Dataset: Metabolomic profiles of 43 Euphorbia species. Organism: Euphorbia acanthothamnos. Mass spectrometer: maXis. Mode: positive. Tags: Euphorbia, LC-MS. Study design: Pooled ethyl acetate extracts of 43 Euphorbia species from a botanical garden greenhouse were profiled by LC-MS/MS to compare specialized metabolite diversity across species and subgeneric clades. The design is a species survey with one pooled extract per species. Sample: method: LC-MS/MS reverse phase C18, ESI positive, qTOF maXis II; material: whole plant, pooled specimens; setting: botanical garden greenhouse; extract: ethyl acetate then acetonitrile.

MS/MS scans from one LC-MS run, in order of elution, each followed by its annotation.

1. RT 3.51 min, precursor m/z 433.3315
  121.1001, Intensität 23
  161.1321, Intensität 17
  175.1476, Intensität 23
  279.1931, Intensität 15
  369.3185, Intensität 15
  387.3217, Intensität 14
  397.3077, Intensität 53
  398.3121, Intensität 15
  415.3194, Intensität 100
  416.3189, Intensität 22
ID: The ion is C27H45O4+.
Fragment ions: 415.3194 C27H43O3+ (loss of H2O); 397.3077 C27H41O2+ (loss of 2 H2O); 387.3217 C26H43O2+ (loss of CH2O2); 279.1931 C17H27O3+; 175.1476 C13H19+

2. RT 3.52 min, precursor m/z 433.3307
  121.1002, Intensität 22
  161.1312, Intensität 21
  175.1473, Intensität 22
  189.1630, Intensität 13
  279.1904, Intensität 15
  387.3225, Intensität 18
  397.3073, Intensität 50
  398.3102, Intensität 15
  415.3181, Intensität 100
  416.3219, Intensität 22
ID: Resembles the [M+H-H2O]+ spectrum of Hyodeoxycholic acid (CC(CCC(=O)O)C1CCC2C3CC(O)C4CC(O)CCC4(C)C3CCC12C, m/z 375.2894); the precursor differs by +C3H6O. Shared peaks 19, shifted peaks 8. That gives C27H45O4+. The link is tentative.
Fragment ions: 415.3181 C27H43O3+ (loss of H2O); 397.3073 C27H41O2+ (loss of 2 H2O); 189.1630 C14H21+; 175.1473 C13H19+

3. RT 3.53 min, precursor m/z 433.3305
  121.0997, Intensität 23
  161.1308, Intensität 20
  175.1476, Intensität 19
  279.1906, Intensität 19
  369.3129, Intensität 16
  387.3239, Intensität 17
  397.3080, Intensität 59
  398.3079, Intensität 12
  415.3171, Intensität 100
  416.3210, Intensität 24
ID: The ion is C27H45O4+.
Fragment ions: 415.3171 C27H43O3+ (loss of H2O); 397.3080 C27H41O2+ (loss of 2 H2O); 387.3239 C26H43O2+ (loss of CH2O2); 369.3129 C26H41O+ (loss of CH2O2 + H2O); 175.1476 C13H19+

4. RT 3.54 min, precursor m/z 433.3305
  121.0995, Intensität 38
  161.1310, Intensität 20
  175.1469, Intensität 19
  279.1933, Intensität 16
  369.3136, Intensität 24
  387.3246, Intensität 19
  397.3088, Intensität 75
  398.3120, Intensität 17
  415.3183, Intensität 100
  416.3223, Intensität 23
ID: The ion is C27H45O4+.
Fragment ions: 415.3183 C27H43O3+ (loss of H2O); 397.3088 C27H41O2+ (loss of 2 H2O); 387.3246 C26H43O2+ (loss of CH2O2); 369.3136 C26H41O+ (loss of CH2O2 + H2O); 279.1933 C17H27O3+; 175.1469 C13H19+

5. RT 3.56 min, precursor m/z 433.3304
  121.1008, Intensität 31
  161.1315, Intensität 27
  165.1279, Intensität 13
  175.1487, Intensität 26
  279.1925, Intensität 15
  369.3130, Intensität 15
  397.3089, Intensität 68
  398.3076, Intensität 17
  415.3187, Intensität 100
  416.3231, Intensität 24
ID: The ion is C27H45O4+.
Fragment ions: 415.3187 C27H43O3+ (loss of H2O); 397.3089 C27H41O2+ (loss of 2 H2O); 369.3130 C26H41O+ (loss of CH2O2 + H2O); 279.1925 C17H27O3+

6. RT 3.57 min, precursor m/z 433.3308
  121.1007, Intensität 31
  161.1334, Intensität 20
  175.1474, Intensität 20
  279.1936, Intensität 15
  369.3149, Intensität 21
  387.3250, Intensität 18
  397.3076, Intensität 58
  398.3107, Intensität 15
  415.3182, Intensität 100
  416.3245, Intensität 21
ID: The ion is C27H45O4+.
Fragment ions: 415.3182 C27H43O3+ (loss of H2O); 397.3076 C27H41O2+ (loss of 2 H2O); 387.3250 C26H43O2+ (loss of CH2O2); 279.1936 C17H27O3+; 175.1474 C13H19+

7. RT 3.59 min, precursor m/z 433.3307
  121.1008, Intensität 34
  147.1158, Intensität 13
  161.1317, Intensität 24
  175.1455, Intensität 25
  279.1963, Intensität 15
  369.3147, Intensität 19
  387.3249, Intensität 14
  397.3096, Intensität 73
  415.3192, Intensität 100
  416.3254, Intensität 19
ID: The ion is C27H45O4+.
Fragment ions: 415.3192 C27H43O3+ (loss of H2O); 387.3249 C26H43O2+ (loss of CH2O2); 147.1158 C11H15+

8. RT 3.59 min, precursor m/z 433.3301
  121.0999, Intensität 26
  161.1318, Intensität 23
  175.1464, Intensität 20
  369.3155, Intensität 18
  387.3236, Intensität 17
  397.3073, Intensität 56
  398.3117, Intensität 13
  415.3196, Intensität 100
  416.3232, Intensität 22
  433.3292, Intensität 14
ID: The ion is C27H45O4+.
Fragment ions: 433.3292 C27H45O4+ (precursor); 415.3196 C27H43O3+ (loss of H2O); 397.3073 C27H41O2+ (loss of 2 H2O); 387.3236 C26H43O2+ (loss of CH2O2); 175.1464 C13H19+

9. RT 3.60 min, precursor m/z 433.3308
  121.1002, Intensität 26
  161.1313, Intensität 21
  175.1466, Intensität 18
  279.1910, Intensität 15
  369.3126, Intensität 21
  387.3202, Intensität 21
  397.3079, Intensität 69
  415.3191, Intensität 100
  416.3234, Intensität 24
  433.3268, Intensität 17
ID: The ion is C27H45O4+.
Fragment ions: 433.3268 C27H45O4+ (precursor); 415.3191 C27H43O3+ (loss of H2O); 397.3079 C27H41O2+ (loss of 2 H2O); 369.3126 C26H41O+ (loss of CH2O2 + H2O); 175.1466 C13H19+

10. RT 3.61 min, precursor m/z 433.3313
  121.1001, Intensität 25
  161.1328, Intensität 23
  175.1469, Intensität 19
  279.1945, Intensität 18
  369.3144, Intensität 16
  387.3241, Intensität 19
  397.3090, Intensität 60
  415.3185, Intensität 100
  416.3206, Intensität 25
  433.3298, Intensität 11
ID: The ion is C27H45O4+.
Fragment ions: 433.3298 C27H45O4+ (precursor); 415.3185 C27H43O3+ (loss of H2O); 397.3090 C27H41O2+ (loss of 2 H2O); 387.3241 C26H43O2+ (loss of CH2O2); 369.3144 C26H41O+ (loss of CH2O2 + H2O); 279.1945 C17H27O3+; 175.1469 C13H19+

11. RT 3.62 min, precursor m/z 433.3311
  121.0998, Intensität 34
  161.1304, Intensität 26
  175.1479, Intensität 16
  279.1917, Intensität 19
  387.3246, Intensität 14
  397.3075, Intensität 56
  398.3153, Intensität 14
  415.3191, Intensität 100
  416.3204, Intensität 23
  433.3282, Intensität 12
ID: The ion is C27H45O4+.
Fragment ions: 433.3282 C27H45O4+ (precursor); 415.3191 C27H43O3+ (loss of H2O); 398.3153 C27H42O2+•; 397.3075 C27H41O2+ (loss of 2 H2O); 387.3246 C26H43O2+ (loss of CH2O2); 175.1479 C13H19+

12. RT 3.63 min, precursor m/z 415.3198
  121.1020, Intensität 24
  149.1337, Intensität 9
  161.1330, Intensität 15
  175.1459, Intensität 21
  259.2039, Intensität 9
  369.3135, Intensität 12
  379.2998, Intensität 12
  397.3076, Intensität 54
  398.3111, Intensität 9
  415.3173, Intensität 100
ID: The ion is C27H43O3+. This ion alone may not settle the call.
Fragment ions: 415.3173 C27H43O3+ (precursor); 397.3076 C27H41O2+ (loss of H2O); 369.3135 C26H41O+ (loss of CH2O2); 259.2039 C18H27O+

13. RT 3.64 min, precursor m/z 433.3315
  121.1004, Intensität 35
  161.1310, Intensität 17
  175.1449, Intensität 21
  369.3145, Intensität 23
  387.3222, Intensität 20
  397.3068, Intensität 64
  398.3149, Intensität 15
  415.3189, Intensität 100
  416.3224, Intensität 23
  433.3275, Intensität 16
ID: The ion is C27H45O4+.
Fragment ions: 433.3275 C27H45O4+ (precursor); 415.3189 C27H43O3+ (loss of H2O); 398.3149 C27H42O2+•; 397.3068 C27H41O2+ (loss of 2 H2O); 387.3222 C26H43O2+ (loss of CH2O2); 369.3145 C26H41O+ (loss of CH2O2 + H2O)

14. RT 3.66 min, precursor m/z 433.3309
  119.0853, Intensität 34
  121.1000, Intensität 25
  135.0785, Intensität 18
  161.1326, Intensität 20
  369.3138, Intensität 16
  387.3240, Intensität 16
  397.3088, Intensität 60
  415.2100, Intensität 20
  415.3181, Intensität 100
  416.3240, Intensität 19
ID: The ion is C27H45O4+.
Fragment ions: 415.3181 C27H43O3+ (loss of H2O); 397.3088 C27H41O2+ (loss of 2 H2O); 387.3240 C26H43O2+ (loss of CH2O2); 369.3138 C26H41O+ (loss of CH2O2 + H2O); 119.0853 C9H11+

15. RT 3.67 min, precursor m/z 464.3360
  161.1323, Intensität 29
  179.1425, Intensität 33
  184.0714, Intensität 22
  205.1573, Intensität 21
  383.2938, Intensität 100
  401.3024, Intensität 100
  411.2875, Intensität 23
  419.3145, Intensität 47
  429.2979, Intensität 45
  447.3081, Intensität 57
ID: Likely formula C27H42O5 ([M+NH4]+, ion C27H46NO5+).
Fragment ions: 447.3081 C27H43O5+ (loss of NH3); 429.2979 C27H41O4+ (loss of H2O + NH3); 419.3145 C26H43O4+ (loss of CH3NO); 411.2875 C27H39O3+ (loss of 2 H2O + NH3); 401.3024 C26H41O3+ (loss of CH5NO2); 205.1573 C14H21O+; 184.0714 C9H12O4+•; 179.1425 C12H19O+

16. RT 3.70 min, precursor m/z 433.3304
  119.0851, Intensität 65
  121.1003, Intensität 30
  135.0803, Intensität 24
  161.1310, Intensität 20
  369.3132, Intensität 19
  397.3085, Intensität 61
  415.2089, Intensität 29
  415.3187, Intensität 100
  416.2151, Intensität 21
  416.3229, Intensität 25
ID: The ion is C27H45O4+.
Fragment ions: 415.3187 C27H43O3+ (loss of H2O); 397.3085 C27H41O2+ (loss of 2 H2O); 369.3132 C26H41O+ (loss of CH2O2 + H2O); 135.0803 C9H11O+; 119.0851 C9H11+

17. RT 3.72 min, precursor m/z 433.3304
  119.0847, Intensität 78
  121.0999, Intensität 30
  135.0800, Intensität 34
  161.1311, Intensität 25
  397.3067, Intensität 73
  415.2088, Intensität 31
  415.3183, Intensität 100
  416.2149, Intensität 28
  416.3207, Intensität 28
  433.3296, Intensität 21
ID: The ion is C27H45O4+.
Fragment ions: 433.3296 C27H45O4+ (precursor); 415.3183 C27H43O3+ (loss of H2O); 397.3067 C27H41O2+ (loss of 2 H2O); 135.0800 C9H11O+; 119.0847 C9H11+

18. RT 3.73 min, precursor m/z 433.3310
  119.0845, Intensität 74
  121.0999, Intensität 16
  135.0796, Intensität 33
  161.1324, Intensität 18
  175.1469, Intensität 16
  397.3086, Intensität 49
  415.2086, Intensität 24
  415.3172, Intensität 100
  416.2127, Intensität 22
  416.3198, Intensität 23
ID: The ion is C27H45O4+.
Fragment ions: 415.3172 C27H43O3+ (loss of H2O); 397.3086 C27H41O2+ (loss of 2 H2O); 175.1469 C13H19+; 135.0796 C9H11O+; 119.0845 C9H11+

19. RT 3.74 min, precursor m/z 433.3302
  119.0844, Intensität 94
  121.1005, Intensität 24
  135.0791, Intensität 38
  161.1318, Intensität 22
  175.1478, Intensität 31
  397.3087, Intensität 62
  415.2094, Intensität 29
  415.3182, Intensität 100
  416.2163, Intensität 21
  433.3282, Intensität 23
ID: The ion is C27H45O4+.
Fragment ions: 433.3282 C27H45O4+ (precursor); 415.3182 C27H43O3+ (loss of H2O); 397.3087 C27H41O2+ (loss of 2 H2O); 175.1478 C13H19+; 135.0791 C9H11O+; 119.0844 C9H11+

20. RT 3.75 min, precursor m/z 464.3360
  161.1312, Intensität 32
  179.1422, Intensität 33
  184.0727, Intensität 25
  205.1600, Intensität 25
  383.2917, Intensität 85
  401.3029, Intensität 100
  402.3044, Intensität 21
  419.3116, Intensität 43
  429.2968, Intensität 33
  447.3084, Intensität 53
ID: Likely formula C27H42O5 ([M+NH4]+, ion C27H46NO5+).
Fragment ions: 447.3084 C27H43O5+ (loss of NH3); 429.2968 C27H41O4+ (loss of H2O + NH3); 419.3116 C26H43O4+ (loss of CH3NO); 401.3029 C26H41O3+ (loss of CH5NO2); 383.2917 C26H39O2+ (loss of CH7NO3); 184.0727 C9H12O4+•; 179.1422 C12H19O+

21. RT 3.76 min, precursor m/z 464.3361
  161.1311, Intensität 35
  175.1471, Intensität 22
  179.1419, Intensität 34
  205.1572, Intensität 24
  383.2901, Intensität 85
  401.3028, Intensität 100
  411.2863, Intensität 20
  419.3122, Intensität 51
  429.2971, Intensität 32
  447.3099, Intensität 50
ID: Likely formula C27H42O5 ([M+NH4]+, ion C27H46NO5+).
Fragment ions: 429.2971 C27H41O4+ (loss of H2O + NH3); 419.3122 C26H43O4+ (loss of CH3NO); 411.2863 C27H39O3+ (loss of 2 H2O + NH3); 401.3028 C26H41O3+ (loss of CH5NO2); 205.1572 C14H21O+; 179.1419 C12H19O+; 175.1471 C13H19+

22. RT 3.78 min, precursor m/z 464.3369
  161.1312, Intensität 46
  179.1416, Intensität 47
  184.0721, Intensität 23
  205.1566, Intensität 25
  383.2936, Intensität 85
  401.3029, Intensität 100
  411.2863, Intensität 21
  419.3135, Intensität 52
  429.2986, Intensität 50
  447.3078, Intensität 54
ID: The ion is C27H46NO5+.
Fragment ions: 447.3078 C27H43O5+ (loss of NH3); 429.2986 C27H41O4+ (loss of H2O + NH3); 419.3135 C26H43O4+ (loss of CH3NO); 411.2863 C27H39O3+ (loss of 2 H2O + NH3); 401.3029 C26H41O3+ (loss of CH5NO2); 383.2936 C26H39O2+ (loss of CH7NO3); 205.1566 C14H21O+; 184.0721 C9H12O4+•; 179.1416 C12H19O+

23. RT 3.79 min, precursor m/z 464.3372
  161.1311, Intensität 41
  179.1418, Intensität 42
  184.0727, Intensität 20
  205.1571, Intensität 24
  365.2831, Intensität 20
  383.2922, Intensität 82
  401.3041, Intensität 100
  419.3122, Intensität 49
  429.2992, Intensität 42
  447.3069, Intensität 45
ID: Likely formula C27H42O5 ([M+NH4]+, ion C27H46NO5+).
Fragment ions: 447.3069 C27H43O5+ (loss of NH3); 429.2992 C27H41O4+ (loss of H2O + NH3); 419.3122 C26H43O4+ (loss of CH3NO); 401.3041 C26H41O3+ (loss of CH5NO2); 383.2922 C26H39O2+ (loss of CH7NO3); 365.2831 C26H37O+ (loss of CH9NO4); 205.1571 C14H21O+; 184.0727 C9H12O4+•; 179.1418 C12H19O+

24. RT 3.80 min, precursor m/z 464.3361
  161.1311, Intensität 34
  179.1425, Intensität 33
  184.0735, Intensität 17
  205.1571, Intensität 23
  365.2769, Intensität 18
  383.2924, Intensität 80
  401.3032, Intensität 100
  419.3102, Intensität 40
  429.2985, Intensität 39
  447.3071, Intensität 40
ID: Likely formula C27H42O5 ([M+NH4]+, ion C27H46NO5+).
Fragment ions: 447.3071 C27H43O5+ (loss of NH3); 429.2985 C27H41O4+ (loss of H2O + NH3); 401.3032 C26H41O3+ (loss of CH5NO2); 383.2924 C26H39O2+ (loss of CH7NO3); 205.1571 C14H21O+; 179.1425 C12H19O+

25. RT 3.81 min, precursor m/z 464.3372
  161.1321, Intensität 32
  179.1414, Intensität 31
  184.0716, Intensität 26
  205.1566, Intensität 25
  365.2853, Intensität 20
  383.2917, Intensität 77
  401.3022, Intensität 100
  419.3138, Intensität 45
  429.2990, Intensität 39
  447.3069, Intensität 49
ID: Likely formula C27H42O5 ([M+NH4]+, ion C27H46NO5+).
Fragment ions: 447.3069 C27H43O5+ (loss of NH3); 429.2990 C27H41O4+ (loss of H2O + NH3); 419.3138 C26H43O4+ (loss of CH3NO); 401.3022 C26H41O3+ (loss of CH5NO2); 383.2917 C26H39O2+ (loss of CH7NO3); 205.1566 C14H21O+; 184.0716 C9H12O4+•; 179.1414 C12H19O+

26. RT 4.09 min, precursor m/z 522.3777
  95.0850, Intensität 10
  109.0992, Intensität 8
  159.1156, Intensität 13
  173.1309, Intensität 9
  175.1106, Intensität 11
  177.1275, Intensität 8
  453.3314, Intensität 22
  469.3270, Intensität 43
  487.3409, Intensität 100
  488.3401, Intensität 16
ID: Likely formula C30H48O6 ([M+NH4]+, ion C30H52NO6+).
Fragment ions: 487.3409 C30H47O5+ (loss of H2O + NH3); 469.3270 C30H45O4+ (loss of 2 H2O + NH3); 175.1106 C12H15O+; 173.1309 C13H17+; 159.1156 C12H15+; 95.0850 C7H11+

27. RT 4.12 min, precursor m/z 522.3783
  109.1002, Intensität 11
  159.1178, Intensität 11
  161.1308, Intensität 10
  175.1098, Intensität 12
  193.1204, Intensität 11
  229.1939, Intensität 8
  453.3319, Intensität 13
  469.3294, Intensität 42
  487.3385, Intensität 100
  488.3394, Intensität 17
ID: Likely formula C30H48O6 ([M+NH4]+, ion C30H52NO6+).
Fragment ions: 487.3385 C30H47O5+ (loss of H2O + NH3); 469.3294 C30H45O4+ (loss of 2 H2O + NH3); 229.1939 C17H25+; 193.1204 C12H17O2+; 175.1098 C12H15O+; 109.1002 C8H13+

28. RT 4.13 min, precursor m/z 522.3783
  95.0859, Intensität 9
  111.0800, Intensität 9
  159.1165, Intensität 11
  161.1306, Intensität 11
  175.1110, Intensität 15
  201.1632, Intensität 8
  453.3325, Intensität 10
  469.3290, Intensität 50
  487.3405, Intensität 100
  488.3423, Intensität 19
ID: Likely formula C30H48O6 ([M+NH4]+, ion C30H52NO6+).
Fragment ions: 487.3405 C30H47O5+ (loss of H2O + NH3); 469.3290 C30H45O4+ (loss of 2 H2O + NH3); 201.1632 C15H21+; 175.1110 C12H15O+; 159.1165 C12H15+; 111.0800 C7H11O+; 95.0859 C7H11+

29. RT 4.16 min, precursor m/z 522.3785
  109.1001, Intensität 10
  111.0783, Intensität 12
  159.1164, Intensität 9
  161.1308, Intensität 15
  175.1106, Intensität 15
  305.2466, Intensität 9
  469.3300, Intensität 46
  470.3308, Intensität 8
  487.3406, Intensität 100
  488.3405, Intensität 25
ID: Likely formula C30H48O6 ([M+NH4]+, ion C30H52NO6+).
Fragment ions: 487.3406 C30H47O5+ (loss of H2O + NH3); 469.3300 C30H45O4+ (loss of 2 H2O + NH3); 305.2466 C20H33O2+; 175.1106 C12H15O+; 159.1164 C12H15+; 109.1001 C8H13+

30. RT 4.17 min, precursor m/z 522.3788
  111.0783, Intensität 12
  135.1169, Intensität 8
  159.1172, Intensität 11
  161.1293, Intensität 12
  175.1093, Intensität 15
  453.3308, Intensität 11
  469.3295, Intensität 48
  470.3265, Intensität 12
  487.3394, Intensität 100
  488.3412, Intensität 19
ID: Likely formula C30H48O6 ([M+NH4]+, ion C30H52NO6+).
Fragment ions: 487.3394 C30H47O5+ (loss of H2O + NH3); 469.3295 C30H45O4+ (loss of 2 H2O + NH3); 135.1169 C10H15+

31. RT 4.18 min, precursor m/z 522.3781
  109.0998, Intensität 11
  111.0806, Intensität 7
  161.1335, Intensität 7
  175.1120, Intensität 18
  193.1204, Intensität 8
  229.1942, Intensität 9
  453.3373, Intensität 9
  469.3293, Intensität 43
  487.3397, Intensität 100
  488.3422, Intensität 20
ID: Likely formula C30H48O6 ([M+NH4]+, ion C30H52NO6+).
Fragment ions: 487.3397 C30H47O5+ (loss of H2O + NH3); 469.3293 C30H45O4+ (loss of 2 H2O + NH3); 229.1942 C17H25+; 193.1204 C12H17O2+; 111.0806 C7H11O+; 109.0998 C8H13+

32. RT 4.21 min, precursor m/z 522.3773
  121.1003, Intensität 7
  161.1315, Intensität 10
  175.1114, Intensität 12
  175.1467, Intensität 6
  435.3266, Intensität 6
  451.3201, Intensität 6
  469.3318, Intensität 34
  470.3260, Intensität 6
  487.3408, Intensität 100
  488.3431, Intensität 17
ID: Likely formula C30H48O6 ([M+NH4]+, ion C30H52NO6+).
Fragment ions: 487.3408 C30H47O5+ (loss of H2O + NH3); 175.1467 C13H19+; 175.1114 C12H15O+

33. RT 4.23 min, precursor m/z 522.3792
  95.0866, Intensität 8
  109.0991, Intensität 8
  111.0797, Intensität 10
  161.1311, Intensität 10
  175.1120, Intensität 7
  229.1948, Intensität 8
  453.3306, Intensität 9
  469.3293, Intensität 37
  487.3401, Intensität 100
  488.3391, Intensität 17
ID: Likely formula C30H48O6 ([M+NH4]+, ion C30H52NO6+).
Fragment ions: 487.3401 C30H47O5+ (loss of H2O + NH3); 469.3293 C30H45O4+ (loss of 2 H2O + NH3); 111.0797 C7H11O+

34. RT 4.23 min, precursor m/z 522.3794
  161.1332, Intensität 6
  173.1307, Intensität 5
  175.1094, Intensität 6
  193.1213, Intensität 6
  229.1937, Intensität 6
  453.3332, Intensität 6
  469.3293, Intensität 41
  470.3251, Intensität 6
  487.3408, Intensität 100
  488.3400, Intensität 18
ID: Likely formula C30H48O6 ([M+NH4]+, ion C30H52NO6+).
Fragment ions: 487.3408 C30H47O5+ (loss of H2O + NH3); 470.3251 C29H44NO4+ (loss of CH8O2); 469.3293 C30H45O4+ (loss of 2 H2O + NH3); 229.1937 C17H25+; 193.1213 C12H17O2+; 173.1307 C13H17+

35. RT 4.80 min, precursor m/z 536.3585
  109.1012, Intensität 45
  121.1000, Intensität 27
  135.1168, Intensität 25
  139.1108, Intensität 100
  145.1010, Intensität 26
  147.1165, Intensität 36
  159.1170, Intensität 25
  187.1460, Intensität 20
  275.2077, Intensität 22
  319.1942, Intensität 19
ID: The ion is C30H50NO7+.
Fragment ions: 187.1460 C14H19+; 147.1165 C11H15+; 145.1010 C11H13+; 139.1108 C9H15O+; 135.1168 C10H15+; 109.1012 C8H13+

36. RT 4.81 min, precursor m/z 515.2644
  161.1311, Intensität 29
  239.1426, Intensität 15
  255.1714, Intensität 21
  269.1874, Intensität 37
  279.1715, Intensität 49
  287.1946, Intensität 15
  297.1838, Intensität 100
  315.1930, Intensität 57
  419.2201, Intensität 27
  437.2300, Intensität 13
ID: Likely formula C29H38O8 ([M+H]+, ion C29H39O8+).
Fragment ions: 437.2300 C27H33O5+ (loss of C2H6O3); 419.2201 C27H31O4+ (loss of C2H8O4); 315.1930 C20H27O3+; 297.1838 C20H25O2+; 279.1715 C20H23O+; 269.1874 C19H25O+

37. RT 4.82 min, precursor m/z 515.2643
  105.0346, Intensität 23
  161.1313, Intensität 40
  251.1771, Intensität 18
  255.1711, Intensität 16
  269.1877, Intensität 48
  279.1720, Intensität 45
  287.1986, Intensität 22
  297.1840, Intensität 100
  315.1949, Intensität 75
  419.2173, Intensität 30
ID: Likely formula C29H38O8 ([M+H]+, ion C29H39O8+).
Fragment ions: 419.2173 C27H31O4+ (loss of C2H8O4); 297.1840 C20H25O2+; 287.1986 C19H27O2+; 279.1720 C20H23O+; 269.1877 C19H25O+; 251.1771 C19H23+

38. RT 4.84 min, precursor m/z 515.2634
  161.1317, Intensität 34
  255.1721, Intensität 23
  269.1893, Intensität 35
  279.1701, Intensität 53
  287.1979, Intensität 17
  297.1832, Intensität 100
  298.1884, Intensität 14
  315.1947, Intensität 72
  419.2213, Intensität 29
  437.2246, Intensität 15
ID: Likely formula C29H38O8 ([M+H]+, ion C29H39O8+).
Fragment ions: 315.1947 C20H27O3+; 297.1832 C20H25O2+; 287.1979 C19H27O2+; 269.1893 C19H25O+; 255.1721 C18H23O+
